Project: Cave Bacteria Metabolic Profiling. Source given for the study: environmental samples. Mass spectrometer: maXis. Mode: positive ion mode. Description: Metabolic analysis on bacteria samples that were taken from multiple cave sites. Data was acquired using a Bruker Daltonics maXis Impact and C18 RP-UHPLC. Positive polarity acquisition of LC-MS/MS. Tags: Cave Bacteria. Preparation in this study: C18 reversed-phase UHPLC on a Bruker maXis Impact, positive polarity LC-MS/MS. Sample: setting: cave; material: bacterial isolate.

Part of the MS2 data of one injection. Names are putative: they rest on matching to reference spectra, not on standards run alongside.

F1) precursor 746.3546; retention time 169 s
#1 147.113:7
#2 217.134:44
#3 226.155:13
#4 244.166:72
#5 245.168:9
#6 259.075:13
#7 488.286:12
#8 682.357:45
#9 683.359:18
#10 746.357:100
C35H52N7O9S+; most likely C35H51N7O9S as [M+H]+. No structure assigned.
Ranked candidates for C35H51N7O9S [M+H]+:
  0.20 CS(=O)CCC(NC(=O)C1CCC(=O)N1)C(=O)N1CCCC1C(=O)NC(Cc1ccccc1)C(=O)N1CCCC1C(=O)NC(CCCCN)C(=O)O (in silico)
  0.80 not listed
Assigned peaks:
  m/z 147.113 C6H15N2O2+
  m/z 217.134 C13H17N2O+
  m/z 226.155 C11H20N3O2+
  m/z 244.166 C11H22N3O3+
  m/z 746.357 C35H52N7O9S+ (precursor)

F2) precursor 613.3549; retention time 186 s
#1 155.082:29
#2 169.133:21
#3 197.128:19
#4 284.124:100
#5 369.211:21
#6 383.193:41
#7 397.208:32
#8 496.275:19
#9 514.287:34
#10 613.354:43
C28H49N6O9+; most likely C28H48N6O9 as [M+H]+. No structure assigned.
Assigned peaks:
  m/z 155.082 C7H11N2O2+
  m/z 169.133 C9H17N2O+
  m/z 197.128 C10H17N2O2+
  m/z 284.124 C12H18N3O5+
  m/z 496.275 C23H38N5O7+
  m/z 514.287 C23H40N5O8+ loss of C5H9NO
  m/z 613.354 C28H49N6O9+ (precursor)

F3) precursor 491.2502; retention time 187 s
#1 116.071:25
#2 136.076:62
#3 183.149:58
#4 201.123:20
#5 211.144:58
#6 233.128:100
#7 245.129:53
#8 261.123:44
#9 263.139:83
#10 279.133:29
C24H35N4O7+; most likely C24H34N4O7 as [M+H]+. No structure assigned.
Ranked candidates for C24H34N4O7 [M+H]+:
  0.10 CC(C)C(NC(=O)C(N)CCC(=O)O)C(=O)N1CCCC1C(=O)NC(Cc1ccccc1)C(=O)O (in silico)
  0.07 CCC(C)C(NC(=O)C(N)CC(=O)O)C(=O)N1CCCC1C(=O)NC(Cc1ccccc1)C(=O)O
  0.83 not listed
Assigned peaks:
  m/z 116.071 C5H10NO2+
  m/z 136.076 C8H10NO+
  m/z 183.149 C10H19N2O+
  m/z 201.123 C9H17N2O3+
  m/z 211.144 C11H19N2O2+
  m/z 233.128 C13H17N2O2+
  m/z 245.129 C14H17N2O2+
  m/z 261.123 C14H17N2O3+
  m/z 263.139 C14H19N2O3+

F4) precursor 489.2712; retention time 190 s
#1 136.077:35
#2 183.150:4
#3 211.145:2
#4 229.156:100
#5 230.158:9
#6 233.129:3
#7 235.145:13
Composition C25H37N4O6+; not identified further.
Assigned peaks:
  m/z 136.077 C8H10NO+
  m/z 235.145 C13H19N2O2+

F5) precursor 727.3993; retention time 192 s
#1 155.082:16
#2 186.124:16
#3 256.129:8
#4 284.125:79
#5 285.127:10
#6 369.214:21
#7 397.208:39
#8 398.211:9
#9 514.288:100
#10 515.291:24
C32H55N8O11+; most likely C32H54N8O11 as [M+H]+. No structure assigned.
Ranked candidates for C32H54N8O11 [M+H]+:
  0.08 CCC(C)C(NC(=O)C(CCC(=O)O)NC(=O)CNC(=O)C1CCCN1C(=O)C(NC(=O)C(N)CC(N)=O)C(C)C)C(=O)NC(C(=O)O)C(C)C (in silico)
  0.03 CC(C)CC(NC(=O)C(CCC(=O)O)NC(=O)CNC(=O)C1CCCN1C(=O)C(NC(=O)C(N)CC(N)=O)C(C)C)C(=O)NC(C(=O)O)C(C)C (in silico)
  0.89 not listed
Assigned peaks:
  m/z 155.082 C7H11N2O2+
  m/z 186.124 C8H16N3O2+

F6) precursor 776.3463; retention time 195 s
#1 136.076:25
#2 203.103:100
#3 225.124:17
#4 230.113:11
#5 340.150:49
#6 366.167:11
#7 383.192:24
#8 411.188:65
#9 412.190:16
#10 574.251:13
C35H50N7O13+; most likely C35H49N7O13 as [M+H]+. No structure assigned.
Ranked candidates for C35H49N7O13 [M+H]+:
  0.10 CC(C)CC(NC(=O)C1CCC(=O)N1)C(=O)NC(CC(=O)O)C(=O)NC(C)C(=O)NC(Cc1ccc(O)cc1)C(=O)N1CCCC1C(=O)NC(CO)C(=O)O (in silico)
  0.90 not listed
Assigned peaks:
  m/z 136.076 C8H10NO+
  m/z 225.124 C11H17N2O3+

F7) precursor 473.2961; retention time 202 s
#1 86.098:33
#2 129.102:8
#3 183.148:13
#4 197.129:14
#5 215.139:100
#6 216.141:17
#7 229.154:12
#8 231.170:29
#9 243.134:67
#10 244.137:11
C22H41N4O7+; most likely C22H40N4O7 as [M+H]+. No structure assigned.
Assigned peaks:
  m/z 86.098 C5H12N+
  m/z 129.102 C6H13N2O+
  m/z 183.148 C10H19N2O+
  m/z 197.129 C10H17N2O2+
  m/z 215.139 C10H19N2O3+
  m/z 229.154 C11H21N2O3+
  m/z 231.170 C11H23N2O3+
  m/z 243.134 C11H19N2O4+

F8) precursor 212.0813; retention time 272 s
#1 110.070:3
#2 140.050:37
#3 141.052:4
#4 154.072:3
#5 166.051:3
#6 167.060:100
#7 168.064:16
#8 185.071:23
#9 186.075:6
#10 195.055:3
C12H10N3O+; most likely C12H9N3O as [M+H]+. No structure assigned.
Ranked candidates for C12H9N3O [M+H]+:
  0.32 9H-Pyrido[3,4-b]indole-1-carboxamide, NC(=O)c1nccc2c1[nH]c1ccccc12
  0.11 9H-pyrido[3,4-b]indole-3-carboxamide, NC(=O)c1cc2c(cn1)[nH]c1ccccc12
  0.05 1H-indeno[1,2-b]pyrazine-2-carboxamide, NC(=O)c1cnc2c3ccccc3cc-2[nH]1
  0.52 not listed
Assigned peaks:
  m/z 140.050 C10H6N+ loss of C2H4N2O
  m/z 167.060 C11H7N2+ loss of CH3NO
  m/z 185.071 C11H9N2O+ loss of HCN

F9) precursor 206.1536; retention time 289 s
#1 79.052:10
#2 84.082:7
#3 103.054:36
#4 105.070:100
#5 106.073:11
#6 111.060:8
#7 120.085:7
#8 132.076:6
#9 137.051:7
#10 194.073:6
Composition C13H20NO+; not identified further.
Assigned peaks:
  m/z 84.082 C5H10N+
  m/z 103.054 C8H7+
  m/z 105.070 C8H9+

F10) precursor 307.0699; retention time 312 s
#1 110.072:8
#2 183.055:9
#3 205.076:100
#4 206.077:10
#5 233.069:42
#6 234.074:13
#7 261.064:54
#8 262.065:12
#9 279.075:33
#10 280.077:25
C17H11N2O4+; most likely C17H10N2O4 as [M+H]+. No structure assigned.
Ranked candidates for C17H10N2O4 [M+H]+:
  0.14 O=C(O)c1cc2c([nH]c3ccccc32)c(C(=O)c2ccco2)n1 (in silico)
  0.03 O=Cc1ccc(-c2nc(C(=O)O)cc3c2[nH]c2ccccc23)o1 (in silico)
  0.83 not listed
Assigned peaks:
  m/z 183.055 C11H7N2O+
  m/z 205.076 C14H9N2+
  m/z 261.064 C16H9N2O2+ loss of CH2O2
  m/z 279.075 C16H11N2O3+ loss of CO

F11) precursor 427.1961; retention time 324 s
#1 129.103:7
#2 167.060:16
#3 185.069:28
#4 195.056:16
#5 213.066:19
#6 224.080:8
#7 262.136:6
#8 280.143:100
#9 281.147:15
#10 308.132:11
C22H27N4O5+; most likely C22H26N4O5 as [M+H]+. No structure assigned. Likely class: Carboxylic acids and derivatives.
Ranked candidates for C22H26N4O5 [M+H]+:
  0.30 CC(C)CC(NC(=O)c1cc2c(cn1)[nH]c1ccccc12)C(=O)NC(C(=O)O)C(C)O
  0.29 CCC(C)C(NC(=O)c1cc2c(cn1)[nH]c1ccccc12)C(=O)NC(C(=O)O)C(C)O
  0.41 not listed
Assigned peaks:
  m/z 129.103 C6H13N2O+
  m/z 167.060 C11H7N2+
  m/z 185.069 C11H9N2O+
  m/z 195.056 C12H7N2O+
  m/z 213.066 C12H9N2O2+
  m/z 224.080 C13H10N3O+
  m/z 262.136 C17H16N3+
  m/z 280.143 C17H18N3O+

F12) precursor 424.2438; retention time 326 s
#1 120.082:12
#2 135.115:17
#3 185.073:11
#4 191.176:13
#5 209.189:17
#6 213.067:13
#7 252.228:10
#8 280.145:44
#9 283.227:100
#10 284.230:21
Fragments are those of a lysophosphatidylethanolamine. Mass fits LPE 14:1, C19H38NO7P, as [M+H]+.
Assigned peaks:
  m/z 120.082 C8H10N+
  m/z 209.189 C14H25O+
  m/z 213.067 C10H14O3P+
  m/z 283.227 C17H31O3+

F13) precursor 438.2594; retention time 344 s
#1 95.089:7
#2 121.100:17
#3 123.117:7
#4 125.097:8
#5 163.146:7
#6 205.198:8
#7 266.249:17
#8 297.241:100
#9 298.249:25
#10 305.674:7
Fragments are those of a lysophosphatidylethanolamine. Mass fits LPE 15:1, C20H40NO7P, as [M+H]+.
Assigned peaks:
  m/z 121.100 C9H13+
  m/z 123.117 C9H15+
  m/z 125.097 C8H13O+
  m/z 205.198 C15H25+
  m/z 266.249 C17H32NO+
  m/z 297.241 C18H33O3+

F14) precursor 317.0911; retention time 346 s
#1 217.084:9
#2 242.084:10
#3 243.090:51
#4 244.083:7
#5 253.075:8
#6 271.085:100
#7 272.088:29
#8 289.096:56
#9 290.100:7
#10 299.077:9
C19H13N2O3+; most likely C19H12N2O3 as [M+H]+. No structure assigned.
Ranked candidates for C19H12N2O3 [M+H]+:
  0.16 1-benzoyl-9H-pyrido[3,4-b]indole-3-carboxylic acid, O=C(O)c1cc2c([nH]c3ccccc32)c(C(=O)c2ccccc2)n1
  0.84 not listed
Assigned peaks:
  m/z 243.090 C17H11N2+ loss of C2H2O3
  m/z 271.085 C18H11N2O+ loss of CH2O2
  m/z 289.096 C18H13N2O2+ loss of CO

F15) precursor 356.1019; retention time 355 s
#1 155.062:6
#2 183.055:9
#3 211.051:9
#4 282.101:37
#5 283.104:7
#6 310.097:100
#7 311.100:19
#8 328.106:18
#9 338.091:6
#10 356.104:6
C21H14N3O3+; most likely C21H13N3O3 as [M+H]+. No structure assigned.
Ranked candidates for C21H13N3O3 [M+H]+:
  0.43 Pityriacitrin B, O=C(O)c1cc2c([nH]c3ccccc32)c(C(=O)c2c[nH]c3ccccc23)n1
  0.10 O=C(O)c1cc2c([nH]c3ccccc32)c(=O)c(-c2c[nH]c3ccccc23)n1
  0.47 not listed
Assigned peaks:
  m/z 155.062 C10H7N2+
  m/z 183.055 C11H7N2O+
  m/z 211.051 C12H7N2O2+
  m/z 282.101 C19H12N3+ loss of C2H2O3
  m/z 310.097 C20H12N3O+ loss of CH2O2
  m/z 328.106 C20H14N3O2+ loss of CO
  m/z 338.091 C21H12N3O2+ loss of H2O
  m/z 356.104 C21H14N3O3+ (precursor)

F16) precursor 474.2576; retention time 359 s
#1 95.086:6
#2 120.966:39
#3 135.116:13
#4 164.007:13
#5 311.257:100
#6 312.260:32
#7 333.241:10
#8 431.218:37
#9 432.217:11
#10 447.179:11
Composition C21H42NNaO7P+; not identified further.
Assigned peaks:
  m/z 95.086 C7H11+
  m/z 164.007 C2H8NNaO4P+
  m/z 333.241 C19H34NaO3+
  m/z 431.218 C19H37NaO7P+ loss of C2H5N
  m/z 432.217 C18H36NNaO7P+ loss of C3H6

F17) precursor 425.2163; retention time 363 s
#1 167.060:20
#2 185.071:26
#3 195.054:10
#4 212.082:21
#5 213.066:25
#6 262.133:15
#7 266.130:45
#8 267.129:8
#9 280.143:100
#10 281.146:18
C23H29N4O4+; most likely C23H28N4O4 as [M+H]+. No structure assigned. Likely class: Carboxylic acids and derivatives.
Ranked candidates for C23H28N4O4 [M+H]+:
  0.22 CC(C)CC(NC(=O)c1cc2c(cn1)[nH]c1ccccc12)C(=O)NC(C(=O)O)C(C)C
  0.19 CCC(C)C(NC(=O)c1cc2c(cn1)[nH]c1ccccc12)C(=O)NC(C(=O)O)C(C)C
  0.59 not listed
Assigned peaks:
  m/z 167.060 C11H7N2+
  m/z 185.071 C11H9N2O+
  m/z 195.054 C12H7N2O+
  m/z 212.082 C12H10N3O+
  m/z 213.066 C12H9N2O2+
  m/z 262.133 C17H16N3+
  m/z 266.130 C16H16N3O+
  m/z 280.143 C17H18N3O+

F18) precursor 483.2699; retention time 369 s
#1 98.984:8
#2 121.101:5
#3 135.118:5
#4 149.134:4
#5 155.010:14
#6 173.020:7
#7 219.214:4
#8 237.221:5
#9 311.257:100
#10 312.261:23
C22H44O9P+; most likely C22H43O9P as [M+H]+. No structure assigned.
Assigned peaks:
  m/z 98.984 H4O4P+
  m/z 121.101 C9H13+
  m/z 135.118 C10H15+
  m/z 149.134 C11H17+
  m/z 155.010 C3H8O5P+
  m/z 173.020 C3H10O6P+
  m/z 237.221 C16H29O+
  m/z 311.257 C19H35O3+

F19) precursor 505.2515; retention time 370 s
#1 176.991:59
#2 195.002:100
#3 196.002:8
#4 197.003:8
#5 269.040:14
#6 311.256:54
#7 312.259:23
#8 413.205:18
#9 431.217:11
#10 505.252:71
Lipid LPG 16:1 (C22H43O9P, [M+Na]+); chains and positions are not fixed.
Assigned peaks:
  m/z 176.991 C3H7NaO5P+
  m/z 195.002 C3H9NaO6P+
  m/z 505.252 C22H43NaO9P+ (precursor)

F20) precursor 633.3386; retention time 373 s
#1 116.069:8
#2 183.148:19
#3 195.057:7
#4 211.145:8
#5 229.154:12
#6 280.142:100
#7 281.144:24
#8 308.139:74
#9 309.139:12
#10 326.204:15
Unassigned.

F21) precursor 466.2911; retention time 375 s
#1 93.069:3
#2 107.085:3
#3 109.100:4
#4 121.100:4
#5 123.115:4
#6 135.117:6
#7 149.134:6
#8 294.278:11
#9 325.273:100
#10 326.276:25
lysophosphatidylethanolamine; LPE 17:1; C22H44NO7P; [M+H]+.
Assigned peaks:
  m/z 121.100 C9H13+
  m/z 135.117 C10H15+
  m/z 149.134 C11H17+
  m/z 294.278 C19H36NO+
  m/z 325.273 C20H37O3+

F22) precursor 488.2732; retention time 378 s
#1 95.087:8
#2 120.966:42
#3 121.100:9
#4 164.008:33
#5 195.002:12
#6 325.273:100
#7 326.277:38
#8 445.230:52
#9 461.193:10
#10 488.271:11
C22H44NNaO7P+; most likely C22H44NO7P as [M+Na]+. No structure assigned. Likely class: Glycerophospholipids.
Assigned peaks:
  m/z 95.087 C7H11+
  m/z 164.008 C2H8NNaO4P+
  m/z 445.230 C20H39NaO7P+ loss of C2H5N
  m/z 488.271 C22H44NNaO7P+ (precursor)

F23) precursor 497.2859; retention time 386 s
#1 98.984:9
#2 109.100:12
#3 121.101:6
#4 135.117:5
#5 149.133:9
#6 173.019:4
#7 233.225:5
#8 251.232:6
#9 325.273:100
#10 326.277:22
C23H46O9P+; most likely C23H45O9P as [M+H]+. No structure assigned.
Assigned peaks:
  m/z 98.984 H4O4P+
  m/z 109.100 C8H13+
  m/z 121.101 C9H13+
  m/z 135.117 C10H15+
  m/z 149.133 C11H17+
  m/z 173.019 C3H10O6P+
  m/z 233.225 C17H29+
  m/z 325.273 C20H37O3+

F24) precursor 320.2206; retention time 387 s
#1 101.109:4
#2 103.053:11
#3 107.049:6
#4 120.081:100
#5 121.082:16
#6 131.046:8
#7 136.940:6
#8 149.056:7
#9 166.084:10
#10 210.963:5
C19H30NO3+; most likely C19H29NO3 as [M+H]+. No structure assigned.
Ranked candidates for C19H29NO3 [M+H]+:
  0.30 Phe-C10:0, CCCCCCCCCC(=O)NC(Cc1ccccc1)C(=O)O
  0.09 2-(3,7-dimethyloctanoylamino)-3-phenylpropanoic acid, CC(C)CCCC(C)CC(=O)NC(Cc1ccccc1)C(=O)O
  0.61 not listed
Assigned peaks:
  m/z 103.053 C8H7+
  m/z 107.049 C7H7O+
  m/z 120.081 C8H10N+

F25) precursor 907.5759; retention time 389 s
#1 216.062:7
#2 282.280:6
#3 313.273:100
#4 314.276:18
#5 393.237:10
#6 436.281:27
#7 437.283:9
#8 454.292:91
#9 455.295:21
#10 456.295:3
Composition C42H89N2O14P2+; not identified further.
Assigned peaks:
  m/z 216.062 C5H15NO6P+
  m/z 282.280 C18H36NO+
  m/z 313.273 C19H37O3+

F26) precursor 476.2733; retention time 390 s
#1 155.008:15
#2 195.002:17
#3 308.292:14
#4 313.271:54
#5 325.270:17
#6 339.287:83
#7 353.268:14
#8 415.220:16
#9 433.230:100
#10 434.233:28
Composition C21H44NNaO7P+; not identified further.
Assigned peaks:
  m/z 313.271 C19H37O3+
  m/z 339.287 C19H40NaO3+
  m/z 353.268 C19H38NaO4+
  m/z 415.220 C19H37NaO6P+ loss of C2H7NO
  m/z 433.230 C19H39NaO7P+ loss of C2H5N

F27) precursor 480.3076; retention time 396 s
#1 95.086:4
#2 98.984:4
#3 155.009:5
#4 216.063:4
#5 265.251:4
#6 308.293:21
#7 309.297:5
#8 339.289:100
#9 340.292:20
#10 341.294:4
lysophosphatidylethanolamine; LPE 18:1; C23H46NO7P; [M+H]+.
Assigned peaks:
  m/z 155.009 C3H8O5P+
  m/z 265.251 C18H33O+
  m/z 308.293 C20H38NO+
  m/z 339.289 C21H39O3+

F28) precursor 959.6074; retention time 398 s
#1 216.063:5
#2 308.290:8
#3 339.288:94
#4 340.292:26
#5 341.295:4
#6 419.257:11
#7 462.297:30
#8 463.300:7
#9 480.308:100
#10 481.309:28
Composition C46H93N2O14P2+; not identified further.
Assigned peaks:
  m/z 216.063 C5H15NO6P+
  m/z 339.288 C21H39O3+

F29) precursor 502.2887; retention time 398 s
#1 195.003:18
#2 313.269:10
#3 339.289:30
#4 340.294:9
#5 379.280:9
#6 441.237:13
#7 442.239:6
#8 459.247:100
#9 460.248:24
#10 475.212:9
Level 3: C23H46NO7P | [M+Na]+ | LPE 18:1 or isomer.
Assigned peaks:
  m/z 379.280 C21H40NaO4+
  m/z 441.237 C21H39NaO6P+ loss of C2H7NO
  m/z 459.247 C21H41NaO7P+ loss of C2H5N

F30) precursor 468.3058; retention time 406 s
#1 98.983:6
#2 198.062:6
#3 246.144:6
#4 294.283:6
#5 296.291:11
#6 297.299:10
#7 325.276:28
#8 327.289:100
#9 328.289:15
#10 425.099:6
Fragments are those of a lysophosphatidylethanolamine. Mass fits LPE 17:0, C22H46NO7P, as [M+H]+.
Assigned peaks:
  m/z 98.983 H4O4P+
  m/z 325.276 C20H37O3+
  m/z 327.289 C20H39O3+

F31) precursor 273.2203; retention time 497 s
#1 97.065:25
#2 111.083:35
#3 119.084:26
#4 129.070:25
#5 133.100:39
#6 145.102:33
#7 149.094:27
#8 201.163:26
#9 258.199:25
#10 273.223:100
Composition C19H29O+; not identified further.
Assigned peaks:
  m/z 97.065 C6H9O+
  m/z 119.084 C9H11+
  m/z 129.070 C10H9+
  m/z 133.100 C10H13+
  m/z 145.102 C11H13+
  m/z 201.163 C15H21+ loss of C4H8O
  m/z 273.223 C19H29O+ (precursor)

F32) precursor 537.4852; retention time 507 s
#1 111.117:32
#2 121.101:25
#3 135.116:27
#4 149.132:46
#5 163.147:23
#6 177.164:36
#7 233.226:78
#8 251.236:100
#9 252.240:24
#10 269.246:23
Composition C34H65O4+; not identified further.
Assigned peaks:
  m/z 111.117 C8H15+
  m/z 121.101 C9H13+
  m/z 135.116 C10H15+
  m/z 149.132 C11H17+
  m/z 163.147 C12H19+
  m/z 177.164 C13H21+
  m/z 233.226 C17H29+
  m/z 251.236 C17H31O+
  m/z 269.246 C17H33O2+

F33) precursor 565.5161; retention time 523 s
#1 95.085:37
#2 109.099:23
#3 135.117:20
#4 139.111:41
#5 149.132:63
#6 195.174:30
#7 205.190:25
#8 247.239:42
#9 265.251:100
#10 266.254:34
Composition C36H69O4+; not identified further.
Assigned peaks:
  m/z 95.085 C7H11+
  m/z 135.117 C10H15+
  m/z 139.111 C9H15O+
  m/z 149.132 C11H17+
  m/z 195.174 C13H23O+
  m/z 247.239 C18H31+
  m/z 265.251 C18H33O+

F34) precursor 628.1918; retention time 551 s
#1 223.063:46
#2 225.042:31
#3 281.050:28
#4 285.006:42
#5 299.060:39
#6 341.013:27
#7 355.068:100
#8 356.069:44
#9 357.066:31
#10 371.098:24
Level 4: C27H34NO16+.
Assigned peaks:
  m/z 281.050 C9H13O10+
  m/z 299.060 C9H15O11+
  m/z 341.013 C13H9O11+
  m/z 357.066 C11H17O13+
  m/z 371.098 C16H19O10+
